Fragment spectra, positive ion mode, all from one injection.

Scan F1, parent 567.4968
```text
> 549.4847 100 = C35H65O4+ loss of H2O
> 549.5435 51
> 339.2881 27 = C21H39O3+
> 285.2436 22 = C17H33O3+
> 567.4976 19 = precursor
> 236.2336 15
> 531.5267 13
> 313.2751 12 = C19H37O3+
> 313.2621 11
> 237.2435 10
> 311.2622 6
> 264.2727 5
> 549.5746 4
> 265.2787 4
```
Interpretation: C35H67O5+; most likely C35H66O5 as [M+H]+. No structure assigned. Likely class: Glycerolipids. RT = 7.5 min

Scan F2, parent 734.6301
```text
> 734.6282 100 = precursor
> 575.5040 17 = C37H67O4+
> 461.3607 10 = C29H49O4+
> 573.4892 10 = C37H65O4+
> 437.3628 9 = C27H49O4+
> 439.3760 8 = C27H51O4+
> 435.3446 7 = C27H47O4+
> 547.4754 7 = C35H63O4+
> 463.3774 5 = C29H51O4+
> 601.5223 4
> 489.3954 4 = C31H53O4+
> 717.6075 4
> 545.4594 3 = C35H61O4+
> 184.0744 2 = C12H10NO+
> 549.4937 2
> 261.2200 1 = C18H29O+
> 411.3431 1 = C25H47O4+
> 465.3881 1
```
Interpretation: Ion formula C45H84NO6+; adduct and structure open. Likely class: Glycerolipids. RT = 9.0 min

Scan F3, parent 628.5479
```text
> 628.5537 100 = precursor
> 355.2853 46 = C21H39O4+
> 383.3125 35 = C23H43O4+
> 467.4075 28 = C29H55O4+
> 411.3429 21 = C25H47O4+
> 439.3790 19 = C27H51O4+
> 593.5499 18
> 523.4773 12
> 495.4426 7
> 523.4465 7
> 313.2651 4
> 495.4596 3
> 211.2049 3 = C14H27O+
> 239.2332 3
> 309.2901 2
```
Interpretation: Ion formula C37H74NO6+; adduct and structure open. Likely class: Glycerolipids. RT = 8.3 min

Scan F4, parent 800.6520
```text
> 800.6578 100 = precursor
> 782.6774 19
> 184.0726 14 = C5H15NO4P+
> 620.6289 7
> 659.5878 2
> 783.6117 2
> 264.2693 2 = C18H34N+
> 619.6217 2
> 602.6093 2
> 265.2700 2
> 638.6422 1 = C41H84NO3+
```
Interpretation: Lipid: PC O-38:2 (C46H90NO7P, [M+H]+). RT = 8.1 min

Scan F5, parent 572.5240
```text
> 537.4868 100 = C34H65O4+ loss of H2O + NH3
> 537.4680 44
> 313.2700 28
> 299.2595 20
> 299.2412 11
> 327.2935 9
```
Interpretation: [M+NH4]+ of DG 15:0_16:0, C34H66O5 (rule-based lipid annotation). Branching and the place of the chain on the backbone are not determined. RT = 7.7 min

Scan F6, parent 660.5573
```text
> 660.5603 100 = precursor
> 643.5285 65 = C41H71O5+ loss of NH3
> 339.2897 64 = C21H39O3+
> 625.5204 56 = C41H69O4+ loss of H2O + NH3
> 337.2756 20
> 363.2874 14 = C23H39O3+
> 361.2808 8
> 625.5537 7
> 269.2239 6 = C20H29+
> 311.2664 5
> 289.2473 4
> 287.2399 4
> 335.2554 3 = C21H35O3+
> 313.2546 3 = C22H33O+
```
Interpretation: Ion formula C41H74NO5+; adduct and structure open. Likely class: Glycerolipids. RT = 7.5 min

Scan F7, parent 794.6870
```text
> 794.6859 100 = precursor
> 264.2683 11 = C18H34N+
> 614.6265 7 = C42H80NO+
> 616.6338 4 = C42H82NO+
> 632.6381 3 = C42H82NO2+
> 184.0725 2
> 495.3723 2
> 653.5297 1 = C39H73O7+
> 602.6190 1 = C41H80NO+
> 575.5316 1
> 521.3818 1
> 282.2807 1 = C18H36NO+
> 497.3690 1
> 575.4870 1 = C33H67O7+
> 444.3335 1 = C24H46NO6+
```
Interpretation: C48H92NO7+; most likely C48H93NO8 as [M+H-H2O]+. No structure assigned. Likely class: Sphingolipids. RT = 8.3 min

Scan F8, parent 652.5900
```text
> 617.5511 100 = C40H73O4+ loss of H2O + NH3
> 634.6169 43
> 634.6455 28
> 652.5834 25 = precursor
> 353.3018 24 = C22H41O3+
> 339.2877 21 = C21H39O3+
> 616.6068 13
> 264.2654 9
> 351.2973 6
> 265.2613 6
> 604.5967 4
> 355.3211 4 = C22H43O3+
> 519.4615 4
```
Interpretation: Level 3: DG 18:1_19:1 | C40H74O5 | [M+NH4]+. RT = 8.3 min

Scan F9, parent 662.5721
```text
> 662.5729 100 = precursor
> 627.5345 95 = C41H71O4+ loss of H2O + NH3
> 339.2879 57 = C21H39O3+
> 645.5383 36
> 313.2750 22 = C19H37O3+
> 389.3051 21 = C25H41O3+
> 645.5638 16
> 363.2908 14
> 337.2753 14
> 315.2658 6 = C22H35O+
> 289.2600 5
> 289.2461 5
> 644.5948 4
```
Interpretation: Lipid: DG 38:4 (C41H72O5, [M+NH4]+). Sum composition; the individual chains are not resolved. RT = 7.9 min

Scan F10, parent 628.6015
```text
> 628.6011 100
> 262.2527 17 = C18H32N+
> 264.2680 16 = C18H34N+
> 610.5955 8 = C42H76NO+ loss of H2O
> 593.5400 5
> 282.2771 2 = C18H36NO+
> 340.2986 2 = C24H38N+
> 280.2621 2 = C18H34NO+
> 598.5935 2 = C41H76NO+ loss of CH2O
> 328.2914 1
> 411.3472 1
> 252.2662 1 = C17H34N+
> 327.2912 1
> 439.3763 1
> 467.4080 1
> 250.2529 1 = C17H32N+
> 339.2897 1
> 626.5964 1
```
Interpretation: Ion formula C42H78NO2+; adduct and structure open. RT = 8.1 min

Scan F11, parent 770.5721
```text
> 629.5508 100 = C41H73O4+
> 184.0731 28 = C5H15NO4P+
```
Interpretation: Ion formula C43H81NO8P+; adduct and structure open. Likely class: Glycerophospholipids. RT = 7.2 min

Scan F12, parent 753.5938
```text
> 753.5864 100 = precursor
> 694.5133 24 = C38H74NNaO6P+ loss of C3H9N
> 570.5214 14
```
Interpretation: [M+Na]+ of SM 36:1;O2, C41H83N2O6P. RT = 6.6 min

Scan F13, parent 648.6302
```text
> 630.6177 100 = C42H80NO2+ loss of H2O
> 648.6256 31 = precursor
> 264.2679 23 = C18H34N+
> 262.2530 19 = C18H32N+
> 612.6080 11 = C42H78NO+ loss of 2 H2O
```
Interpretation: Ion formula C42H82NO3+; adduct and structure open. Likely class: Sphingolipids. RT = 8.5 min

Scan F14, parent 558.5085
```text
> 523.4725 100 = C33H63O4+ loss of H2O + NH3
> 313.2720 16 = C19H37O3+
> 285.2420 14 = C17H33O3+
> 558.5124 11 = precursor
```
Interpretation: Ion formula probably C33H68NO5+. RT = 7.4 min

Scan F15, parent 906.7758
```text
> 906.7698 100 = precursor
> 871.7406 18 = C55H99O7+ loss of H2O + NH3
> 615.4945 17
> 577.5175 16 = C37H69O4+
> 589.4825 10 = C37H65O5+
> 853.7325 5
> 747.6169 4 = C46H83O7+
> 533.4200 3 = C33H57O5+
> 493.3913 3
> 507.4048 3 = C31H55O5+
> 467.3704 2 = C28H51O5+
> 184.0717 2
> 491.3760 2
> 277.2159 2 = C18H29O2+
> 771.6570 1
> 607.4857 1
> 633.5073 1 = C39H69O6+
> 789.6734 1 = C53H89O4+
```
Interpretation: Ion formula C55H104NO8+; adduct and structure open. Likely class: Glycerolipids. RT = 8.8 min

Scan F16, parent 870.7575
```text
> 853.7277 100 = C55H97O6+ loss of NH3
> 575.5018 13 = C37H67O4+
> 597.4855 10 = C39H65O4+
> 599.5063 8 = C39H67O4+
> 835.7123 7 = C55H95O5+ loss of H2O + NH3
> 571.4684 6 = C37H63O4+
> 573.4828 5 = C37H65O4+
```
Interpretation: C55H100NO6+; most likely C55H96O6 as [M+NH4]+. No structure assigned. Likely class: Glycerolipids. RT = 9.0 min

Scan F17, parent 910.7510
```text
> 893.7212 100 = C55H98NaO7+ loss of NH3
> 875.7102 91
> 549.4860 72
> 613.4835 32
> 611.4655 30 = C37H64NaO5+
> 601.5156 30
> 619.4739 10
> 599.5094 10
> 615.4998 9
> 547.4714 9
> 309.2211 8 = C22H29O+
> 277.2174 7 = C18H29O2+
> 621.4907 6
> 573.4884 6
> 575.4901 5
> 291.2126 4 = C22H27+
> 647.5081 4
> 892.7108 4
```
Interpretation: Ion formula C55H101NNaO7+; adduct and structure open. Another ion of the same compound would help confirm this. RT = 9.0 min

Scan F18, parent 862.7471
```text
> 827.7120 100 = C53H95O6+ loss of H2O + NH3
> 862.7483 59 = precursor
> 549.4868 14 = C35H65O4+
> 599.5026 13
> 545.4564 9 = C35H61O4+
> 573.4847 7 = C37H65O4+
> 571.4695 7
> 809.7070 6
> 261.2209 5 = C18H29O+
```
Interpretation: C53H100NO7+; most likely C53H96O7 as [M+NH4]+. No structure assigned. RT = 8.9 min

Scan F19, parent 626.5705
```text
> 591.5351 100 = C38H71O4+ loss of H2O + NH3
> 626.5683 33 = precursor
> 327.2904 28 = C20H39O3+
> 339.2910 26
> 353.3001 7
> 313.2739 7 = C19H37O3+
```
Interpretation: Ion formula C38H76NO5+; adduct and structure open. Likely class: Glycerolipids. RT = 8.2 min

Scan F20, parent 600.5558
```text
> 565.5226 100 = C36H69O4+ loss of H2O + NH3
> 600.5638 75
> 327.2908 38
> 313.2745 36 = C19H37O3+
> 369.3545 14
> 341.3116 9
> 439.3689 8
> 299.2645 6
> 583.5501 6
> 299.2537 4
```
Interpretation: Level 4: C36H74NO5+. RT = 8.1 min

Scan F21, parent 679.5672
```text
> 369.3518 100 = C27H45+
> 679.5641 41 = precursor
> 293.2112 27 = C18H29O3+
> 311.2223 12 = C18H31O4+
> 661.5655 5
```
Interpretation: Ion formula C45H75O4+; adduct and structure open. Likely class: Steroids and steroid derivatives. RT = 8.8 min

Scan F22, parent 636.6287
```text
> 618.6186 100 = C41H80NO2+ loss of H2O
> 264.2682 31 = C18H34N+
> 636.6270 24 = precursor
> 250.2532 13 = C17H32N+
> 600.6072 13 = C41H78NO+ loss of 2 H2O
> 282.2776 5 = C18H36NO+
```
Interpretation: Cer 41:1;O2, C41H81NO3, [M+H]+; ceramide by its class-specific fragments. Sum composition; the individual chains are not resolved. RT = 8.7 min

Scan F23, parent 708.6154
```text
> 708.6104 100 = precursor
> 437.3600 21 = C27H49O4+
> 519.4420 15 = C33H59O4+
> 411.3467 12 = C25H47O4+
> 547.4787 12
> 491.4083 12 = C31H55O4+
> 465.3927 10 = C29H53O4+
> 575.5009 8 = C37H67O4+
> 463.3754 6 = C29H51O4+
> 435.3464 6 = C27H47O4+
> 409.3304 5 = C25H45O4+
> 521.4554 5 = C33H61O4+
> 493.4282 3 = C31H57O4+
> 673.5854 2
> 465.4350 1
> 691.5773 1
> 519.4808 1
> 263.2372 1 = C18H31O+
```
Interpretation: Ion formula C43H82NO6+; adduct and structure open. Likely class: Glycerolipids. RT = 8.8 min

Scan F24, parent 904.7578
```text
> 904.7592 100 = precursor
> 869.7261 24 = C55H97O7+ loss of H2O + NH3
> 613.4847 15
> 745.5978 15 = C46H81O7+
> 575.5043 15 = C37H67O4+
> 589.4841 7 = C37H65O5+
> 615.4970 7 = C39H67O5+
> 851.7167 6
> 587.4697 6 = C37H63O5+
> 489.3628 3
> 184.0732 3
> 755.6291 2
> 277.2176 2 = C18H29O2+
> 491.3750 2
> 769.6414 1
```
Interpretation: Ion formula C55H102NO8+; adduct and structure open. Likely class: Glycerolipids. RT = 8.5 min

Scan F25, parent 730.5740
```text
> 730.5717 100 = precursor
> 339.2897 33 = C21H39O3+
> 392.2913 20
> 589.5430 8
> 589.5777 3
> 307.2988 3 = C21H39O+
> 184.0745 2
> 712.5453 2
> 294.3160 1 = C20H40N+
```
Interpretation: Ion formula C41H81NO7P+; adduct and structure open. Likely class: Glycerophospholipids. RT = 7.7 min

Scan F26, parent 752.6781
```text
> 549.4849 100 = C35H65O4+
> 523.4702 25 = C33H63O4+
> 521.4453 21
> 633.6492 21 = C43H85O2+
> 88.1126 19
> 577.5175 16 = C37H69O4+
> 495.4454 15
> 735.5980 11
> 633.6189 10 = C42H81O3+
> 264.2733 9
> 632.6369 5 = C42H82NO2+
> 599.5161 5
> 523.4924 5
```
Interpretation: Ion formula C46H90NO6+; adduct and structure open. Likely class: Glycerolipids. RT = 8.9 min

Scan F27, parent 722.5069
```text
> 184.0727 100 = C5H15NO4P+
> 359.2578 90 = C23H35O3+
> 364.2612 54
> 185.0756 33
> 581.4933 30 = C39H65O3+
> 599.5029 21 = C39H67O4+
> 186.0763 11
> 266.2873 5
```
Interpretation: Ion formula C41H73NO7P+; adduct and structure open. Likely class: Glycerophospholipids. RT = 6.3 min

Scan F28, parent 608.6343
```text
> 608.6357 100 = precursor
> 590.6248 27 = C40H80NO+ loss of H2O
> 268.3001 24 = C18H38N+
> 340.3571 6 = C22H46NO+
> 286.3084 4 = C18H40NO+
```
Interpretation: C40H82NO2+; most likely C40H81NO2 as [M+H]+. No structure assigned. Likely class: Fatty Acyls. RT = 8.9 min.
Candidates for C40H81NO2 [M+H]+, with the chance of each: N-[(2S,3R)-3-hydroxyoctadecan-2-yl]docosanamide, CCCCCCCCCCCCCCCCCCCCCC(=O)NC(C)C(O)CCCCCCCCCCCCCCC 0.30; CCCCCCCCCCCCCCCCCCCCCC(=O)NC(CO)CCCCCCCCCCCCCCCC (in silico) 0.05; not listed 0.65

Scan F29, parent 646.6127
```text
> 628.6017 100 = C42H78NO2+ loss of H2O
> 646.6144 35 = precursor
> 264.2684 19 = C18H34N+
> 262.2533 19 = C18H32N+
> 610.5938 11 = C42H76NO+ loss of 2 H2O
```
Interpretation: Ion formula C42H80NO3+; adduct and structure open. Likely class: Sphingolipids. RT = 8.1 min

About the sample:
Sample origin: Homo sapiens
Run details: material: plasma
Study: Metabolomics Workbench ST000708 - GNPS - Metabolic effects of weight reduction of very low energy diet vs dietary counseling
